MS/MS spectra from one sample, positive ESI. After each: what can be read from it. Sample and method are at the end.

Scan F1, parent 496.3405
{496.341=24 (precursor);478.329=12 (C24H49NO6P+ loss of H2O);360.042=2;337.403=4;337.368=2;313.272=2;184.073=100 (C5H15NO4P+);104.107=79 (C5H14NO+);90.095=2;86.097=6 (C5H12N+);60.081=2}
Identity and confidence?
[M+H]+ of LPC 16:0, C24H50NO7P (rule-based lipid annotation). The spectrum gives chain length, not branching or attachment site. RT = 377 s

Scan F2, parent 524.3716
{524.370=29 (precursor);506.361=11 (C26H53NO6P+ loss of H2O);341.304=3;258.111=2;184.073=100 (C5H15NO4P+);125.000=1;104.107=74 (C5H14NO+);92.007=1;86.097=6 (C5H12N+);74.015=1;60.082=3}
Identity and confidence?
[M+H]+ of LPC 18:0, C26H54NO7P (rule-based lipid annotation). RT = 377 s

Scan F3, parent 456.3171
{189.112=5 (C9H17O4+);179.854=1;175.134=4 (C9H19O3+);131.070=100 (C6H11O3+);117.091=9 (C6H13O2+);115.076=3;103.076=11 (C5H11O2+);59.050=47 (C3H7O+);57.043=1}
Identity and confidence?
Likely formula C21H42O9 ([M+NH4]+, ion C21H46NO9+). Likely class: Organooxygen compounds. Estimated probability 0.99. RT = 378 s.
Possible structures for C21H42O9 [M+NH4]+ (probability): CC(O)COC(C)COC(C)COC(C)COC(C)COC(C)COC(C)C(=O)O (in silico): 0.15; CC(O)COC(C)COC(C)COC(C)COC(C)COC(C)COCCC(=O)O: 0.05; something else: 0.80

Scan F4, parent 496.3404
{496.341=26 (precursor);478.327=10;313.270=2;283.840=2;260.791=2;217.242=2;184.073=100 (C5H15NO4P+);113.111=2;104.107=88 (C5H14NO+);86.097=6 (C5H12N+);60.081=3}
What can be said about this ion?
Fragments are those of a lysophosphatidylcholine. Mass fits LPC 16:0, C24H50NO7P, as [M+H]+. RT = 378 s

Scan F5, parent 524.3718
{524.370=28 (precursor);506.360=9 (C26H53NO6P+ loss of H2O);421.762=1;347.274=2;341.306=3;296.011=1;258.111=3;221.130=1;184.073=100 (C5H15NO4P+);125.000=2;104.107=82 (C5H14NO+);86.097=5 (C5H12N+);60.082=3}
Identity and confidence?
Fragments are those of a lysophosphatidylcholine. Mass fits LPC 18:0, C26H54NO7P, as [M+H]+. RT = 379 s

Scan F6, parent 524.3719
{524.371=32 (precursor);506.361=9 (C26H53NO6P+ loss of H2O);447.286=1;341.304=3;258.110=2;244.127=1;184.073=100 (C5H15NO4P+);124.999=1;104.107=80 (C5H14NO+);86.097=7 (C5H12N+);60.082=2}
What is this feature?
Level 3: LPC 18:0 | C26H54NO7P | [M+H]+. RT = 380 s

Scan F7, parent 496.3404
{496.340=27 (precursor);478.330=8 (C24H49NO6P+ loss of H2O);346.828=2;337.391=4;337.356=4;270.811=2;258.111=2;184.073=100 (C5H15NO4P+);104.107=83 (C5H14NO+);86.097=6 (C5H12N+)}
Best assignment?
[M+H]+ of LPC 16:0, C24H50NO7P (rule-based lipid annotation). RT = 380 s

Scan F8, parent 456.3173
{439.288=2;189.112=7 (C9H17O4+);175.133=2;131.070=100 (C6H11O3+);117.091=7 (C6H13O2+);115.076=3;103.076=13 (C5H11O2+);59.050=48 (C3H7O+)}
What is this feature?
Likely formula C21H42O9 ([M+NH4]+, ion C21H46NO9+). Likely class: Organooxygen compounds. Estimated probability 0.99. RT = 380 s.
Possible structures for C21H42O9 [M+NH4]+ (probability): CC(O)COC(C)COC(C)COC(C)COC(C)COC(C)COC(C)C(=O)O (in silico): 0.15; CC(O)COC(C)COC(C)COC(C)COC(C)COC(C)COCCC(=O)O: 0.05; something else: 0.80

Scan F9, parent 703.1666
{541.113=100 (C30H21O10+);500.238=2;433.090=16;415.081=36 (C24H15O7+);389.101=10;346.370=2;184.007=2;153.018=5 (C7H5O4+);83.961=2}
Best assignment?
Likely formula C36H30O15 ([M+H]+, ion C36H31O15+). Likely class: Flavonoids. Estimated probability 0.90. RT = 380 s

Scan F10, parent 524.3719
{524.371=31 (precursor);506.359=9;456.839=1;341.305=3;306.123=1;304.757=1;273.828=2;258.111=3;184.073=100 (C5H15NO4P+);136.871=1;125.000=2;104.107=83 (C5H14NO+);86.097=8 (C5H12N+);60.082=2}
Annotation?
LPC 18:0, C26H54NO7P, [M+H]+; lysophosphatidylcholine by its class-specific fragments. RT = 381 s

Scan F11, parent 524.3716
{524.371=33 (precursor);506.360=10 (C26H53NO6P+ loss of H2O);447.285=1;418.470=1;390.833=1;389.326=1;341.307=3;274.113=1;258.111=2;236.801=1;226.010=1;184.073=100 (C5H15NO4P+);125.000=2;120.121=1;104.107=80 (C5H14NO+);86.097=8 (C5H12N+);60.082=3}
What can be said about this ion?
Level 3: LPC 18:0 | C26H54NO7P | [M+H]+. RT = 382 s

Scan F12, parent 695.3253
{695.324=100 (precursor);572.263=3 (C31H40O10+•);469.204=17 (C21H34NaO10+);467.189=16 (C21H32NaO10+);160.179=2;117.041=3;63.076=2}
Annotation?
Likely formula C33H52O14 ([M+Na]+, ion C33H52NaO14+). Another ion of the same compound would help confirm this. Estimated probability 0.91. RT = 383 s

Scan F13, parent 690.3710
{493.279=100 (C27H41O8+);475.269=12;341.169=7;317.351=7;285.170=57 (C15H25O5+);283.154=79 (C15H23O5+);267.160=19 (C15H23O4+);211.133=76 (C12H19O3+);193.122=39 (C12H17O2+);163.112=13 (C11H15O+);145.101=12 (C11H13+);131.033=9 (C5H7O4+);95.050=8 (C6H7O+);83.086=7 (C6H11+);81.034=15 (C5H5O+);51.000=6}
What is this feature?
Likely formula C33H52O14 ([M+NH4]+, ion C33H56NO14+). Estimated probability 0.97. RT = 383 s

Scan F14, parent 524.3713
{524.371=31 (precursor);506.359=10;341.305=3;258.109=2;198.880=1;184.073=100 (C5H15NO4P+);125.000=2;104.107=79 (C5H14NO+);86.097=6 (C5H12N+);60.082=2}
Annotation?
Fragments are those of a lysophosphatidylcholine. Mass fits LPC 18:0, C26H54NO7P, as [M+H]+. RT = 384 s

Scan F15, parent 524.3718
{524.371=29 (precursor);506.360=9 (C26H53NO6P+ loss of H2O);484.145=1;362.002=1;341.304=2;258.110=3;226.909=1;218.997=1;184.073=100 (C5H15NO4P+);125.000=1;104.107=82 (C5H14NO+);86.097=8 (C5H12N+);60.082=2}
Annotation?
lysophosphatidylcholine; LPC 18:0; C26H54NO7P; [M+H]+. The spectrum gives chain length, not branching or attachment site. RT = 385 s

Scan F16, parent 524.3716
{524.370=27 (precursor);506.358=10;341.305=2;292.797=1;258.109=2;184.073=100 (C5H15NO4P+);124.999=1;104.107=76 (C5H14NO+);86.097=6 (C5H12N+);85.897=1;60.082=3}
Which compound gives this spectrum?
LPC 18:0, C26H54NO7P, [M+H]+; lysophosphatidylcholine by its class-specific fragments. RT = 386 s

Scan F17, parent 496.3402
{496.340=28 (precursor);478.329=11 (C24H49NO6P+ loss of H2O);337.388=5;258.110=3;184.073=100 (C5H15NO4P+);104.107=79 (C5H14NO+);99.995=2;86.097=6 (C5H12N+);58.994=2}
What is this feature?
[M+H]+ of LPC 16:0, C24H50NO7P (rule-based lipid annotation). The spectrum gives chain length, not branching or attachment site. RT = 386 s

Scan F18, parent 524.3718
{524.370=33 (precursor);506.358=10;447.289=2;341.305=4;258.110=1;257.907=1;250.744=1;184.073=100 (C5H15NO4P+);125.000=1;104.107=74 (C5H14NO+);86.097=7 (C5H12N+);60.082=2}
What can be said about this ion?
Lipid: LPC 18:0 (C26H54NO7P, [M+H]+). RT = 387 s

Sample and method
Species: Ochna multiflora
Acquired on: Orbitrap Fusion
Setting: botanical garden, adult live plants
Material: leaf
Title: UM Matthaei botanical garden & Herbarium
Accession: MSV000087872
